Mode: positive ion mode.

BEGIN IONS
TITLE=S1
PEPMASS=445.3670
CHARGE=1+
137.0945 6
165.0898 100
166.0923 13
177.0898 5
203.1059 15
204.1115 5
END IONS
Composition C29H49O3+; not identified further. Estimated probability 0.99. Retention time: 11.4 min.
Ranked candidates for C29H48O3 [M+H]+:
- Cc1c(C)c2c(c(C)c1O)CC(=O)C(C)(CCCC(C)CCCC(C)CCCC(C)C)O2, p=0.21
- Cc1c(C)c2c(c(C)c1O)CCC(C=O)(CCCC(C)CCCC(C)CCCC(C)C)O2 (in silico), p=0.03
- other, p=0.76
Fragment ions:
- 203.1059 = C13H15O2+
- 177.0898 = C11H13O2+
- 165.0898 = C10H13O2+
- 137.0945 = C9H13O+

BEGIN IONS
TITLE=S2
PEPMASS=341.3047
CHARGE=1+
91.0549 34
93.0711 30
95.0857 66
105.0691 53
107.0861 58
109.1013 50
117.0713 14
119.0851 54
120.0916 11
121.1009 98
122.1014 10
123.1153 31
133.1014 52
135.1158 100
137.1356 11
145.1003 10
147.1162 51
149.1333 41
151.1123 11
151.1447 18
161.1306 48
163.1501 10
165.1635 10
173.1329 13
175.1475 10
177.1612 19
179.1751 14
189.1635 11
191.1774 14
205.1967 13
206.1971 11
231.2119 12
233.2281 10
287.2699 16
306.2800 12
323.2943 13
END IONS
Composition C21H41O3+; not identified further. Estimated probability 0.99. Retention time: 10.6 min.
Fragment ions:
- 323.2943 = C21H39O2+ loss of H2O
- 287.2699 = C21H35+ loss of 3 H2O
- 175.1475 = C13H19+ loss of C8H22O3
- 173.1329 = C13H17+ loss of C8H24O3
- 165.1635 = C12H21+ loss of C9H20O3
- 161.1306 = C12H17+ loss of C9H24O3
- 151.1123 = C10H15O+ loss of C11H26O2
- 147.1162 = C11H15+ loss of C10H26O3
- 145.1003 = C11H13+ loss of C10H28O3
- 135.1158 = C10H15+
- 133.1014 = C10H13+
- 123.1153 = C9H15+
- 121.1009 = C9H13+
- 119.0851 = C9H11+
- 109.1013 = C8H13+
- 107.0861 = C8H11+
- 105.0691 = C8H9+
- 95.0857 = C7H11+
- 91.0549 = C7H7+

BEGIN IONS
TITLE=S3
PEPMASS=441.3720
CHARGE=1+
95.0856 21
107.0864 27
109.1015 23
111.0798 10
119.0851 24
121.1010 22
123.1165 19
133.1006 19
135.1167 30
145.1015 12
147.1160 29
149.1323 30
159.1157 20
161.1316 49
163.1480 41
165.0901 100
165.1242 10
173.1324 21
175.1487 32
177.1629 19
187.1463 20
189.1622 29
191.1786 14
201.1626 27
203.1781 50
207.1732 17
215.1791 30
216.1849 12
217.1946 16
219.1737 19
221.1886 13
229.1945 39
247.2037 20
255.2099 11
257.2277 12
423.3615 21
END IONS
Composition C30H49O2+; not identified further. Likely class: Prenol lipids. Estimated probability 1.00. Retention time: 10.6 min.
Fragment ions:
- 423.3615 = C30H47O+ loss of H2O
- 255.2099 = C19H27+ loss of C11H22O2
- 247.2037 = C17H27O+ loss of C13H22O
- 229.1945 = C17H25+
- 221.1886 = C15H25O+
- 219.1737 = C15H23O+
- 217.1946 = C16H25+
- 215.1791 = C16H23+
- 207.1732 = C14H23O+
- 203.1781 = C15H23+
- 201.1626 = C15H21+
- 191.1786 = C14H23+
- 189.1622 = C14H21+
- 187.1463 = C14H19+
- 177.1629 = C13H21+
- 175.1487 = C13H19+
- 173.1324 = C13H17+
- 165.0901 = C10H13O2+
- 163.1480 = C12H19+
- 161.1316 = C12H17+
- 159.1157 = C12H15+
- 149.1323 = C11H17+
- 147.1160 = C11H15+
- 145.1015 = C11H13+
- 135.1167 = C10H15+
- 133.1006 = C10H13+
- 123.1165 = C9H15+
- 121.1010 = C9H13+
- 119.0851 = C9H11+
- 111.0798 = C7H11O+
- 109.1015 = C8H13+
- 95.0856 = C7H11+

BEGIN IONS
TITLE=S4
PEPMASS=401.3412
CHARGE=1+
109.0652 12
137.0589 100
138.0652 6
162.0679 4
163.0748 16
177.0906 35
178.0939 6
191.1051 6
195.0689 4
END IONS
Composition C27H45O2+; not identified further. Likely class: Prenol lipids. Estimated probability 0.99. Retention time: 12.4 min.
Ranked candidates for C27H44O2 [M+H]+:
- CC(=CCCC1(C)CCc2cc(O)cc(C)c2O1)CCCC(C)CCCC(C)C, p=0.30
- other, p=0.70
Fragment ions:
- 191.1051 = C12H15O2+
- 177.0906 = C11H13O2+
- 163.0748 = C10H11O2+
- 137.0589 = C8H9O2+
- 109.0652 = C7H9O+

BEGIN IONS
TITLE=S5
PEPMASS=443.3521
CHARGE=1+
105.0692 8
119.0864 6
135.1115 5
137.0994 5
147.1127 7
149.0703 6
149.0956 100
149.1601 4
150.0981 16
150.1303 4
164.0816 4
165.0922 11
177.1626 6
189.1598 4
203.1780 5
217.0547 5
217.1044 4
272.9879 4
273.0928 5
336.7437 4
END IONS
Composition C29H47O3+; not identified further. Estimated probability 0.93. Retention time: 12.0 min.
Ranked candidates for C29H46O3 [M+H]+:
- 7-Oxocholesteryl acetate, CC(=O)OC1CCC2(C)C(=CC(=O)C3C2CCC2(C)C(C(C)CCCC(C)C)CCC32)C1, p=0.46
- CCCCCCCCC1CCC2C3C(=O)C=C4CC(OC(C)=O)CCC4(C)C3CCC12C, p=0.05
- other, p=0.49
Fragment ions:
- 203.1780 = C15H23+
- 177.1626 = C13H21+
- 149.0956 = C10H13O+
- 105.0692 = C8H9+

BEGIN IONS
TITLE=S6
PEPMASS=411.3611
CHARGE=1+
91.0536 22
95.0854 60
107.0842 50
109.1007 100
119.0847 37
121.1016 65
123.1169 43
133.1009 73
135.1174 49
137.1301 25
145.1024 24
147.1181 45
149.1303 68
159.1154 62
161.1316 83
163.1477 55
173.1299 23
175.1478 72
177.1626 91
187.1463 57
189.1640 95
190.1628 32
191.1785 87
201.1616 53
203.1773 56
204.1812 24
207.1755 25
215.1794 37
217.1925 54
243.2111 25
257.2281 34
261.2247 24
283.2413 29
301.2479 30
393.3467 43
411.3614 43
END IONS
Ion C29H47O+, likely [M+H]+ of C29H46O; structure open. Estimated probability 0.83. Retention time: 12.0 min.
Ranked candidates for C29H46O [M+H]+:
- CC1(C)CCC2CCC3(C)C(=CCC4C5(C)CCC(=O)C(C)(C)C5CCC43C)C2C1, p=0.29
- CC1CCC2(C)CCC3(C)C(=CCC4C5(C)CCC(=O)C(C)C5CCC43C)C2C1C, p=0.03
- other, p=0.68
Fragment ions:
- 411.3614 = C29H47O+ (precursor)
- 393.3467 = C29H45+ loss of H2O
- 283.2413 = C21H31+ loss of C8H16O
- 243.2111 = C18H27+ loss of C11H20O
- 217.1925 = C16H25+ loss of C13H22O
- 215.1794 = C16H23+ loss of C13H24O
- 203.1773 = C15H23+
- 201.1616 = C15H21+
- 191.1785 = C14H23+
- 189.1640 = C14H21+
- 187.1463 = C14H19+
- 177.1626 = C13H21+
- 175.1478 = C13H19+
- 163.1477 = C12H19+
- 161.1316 = C12H17+
- 159.1154 = C12H15+
- 135.1174 = C10H15+
- 133.1009 = C10H13+
- 123.1169 = C9H15+
- 121.1016 = C9H13+
- 119.0847 = C9H11+
- 109.1007 = C8H13+
- 107.0842 = C8H11+
- 95.0854 = C7H11+
- 91.0536 = C7H7+

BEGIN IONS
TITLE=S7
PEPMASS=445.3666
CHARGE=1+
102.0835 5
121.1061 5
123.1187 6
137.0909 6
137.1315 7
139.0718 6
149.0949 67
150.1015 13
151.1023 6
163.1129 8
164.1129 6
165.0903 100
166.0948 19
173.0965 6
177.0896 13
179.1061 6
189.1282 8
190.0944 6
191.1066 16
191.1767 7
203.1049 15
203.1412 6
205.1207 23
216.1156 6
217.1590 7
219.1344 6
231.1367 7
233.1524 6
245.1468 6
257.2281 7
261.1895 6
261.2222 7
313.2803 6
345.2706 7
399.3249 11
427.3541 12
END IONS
Composition C29H49O3+; not identified further. Likely class: Prenol lipids. Estimated probability 1.00. Retention time: 12.2 min.
Fragment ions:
- 427.3541 = C29H47O2+ loss of H2O
- 399.3249 = C27H43O2+ loss of C2H6O
- 261.2222 = C18H29O+ loss of C11H20O2
- 233.1524 = C15H21O2+
- 231.1367 = C15H19O2+
- 217.1590 = C15H21O+
- 205.1207 = C13H17O2+
- 203.1412 = C14H19O+
- 203.1049 = C13H15O2+
- 191.1066 = C12H15O2+
- 179.1061 = C11H15O2+
- 177.0896 = C11H13O2+
- 173.0965 = C12H13O+
- 165.0903 = C10H13O2+
- 149.0949 = C10H13O+
- 137.1315 = C10H17+

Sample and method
Listed for the study as a whole: Homo sapiens, Rattus norvegicus
Instrument: maXis
Preparation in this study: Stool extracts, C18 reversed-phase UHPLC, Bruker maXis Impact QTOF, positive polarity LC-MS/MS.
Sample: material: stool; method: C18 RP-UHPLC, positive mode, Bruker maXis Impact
Project: Global Stool Dataset - C18-LC-MS/MS Positive polarity
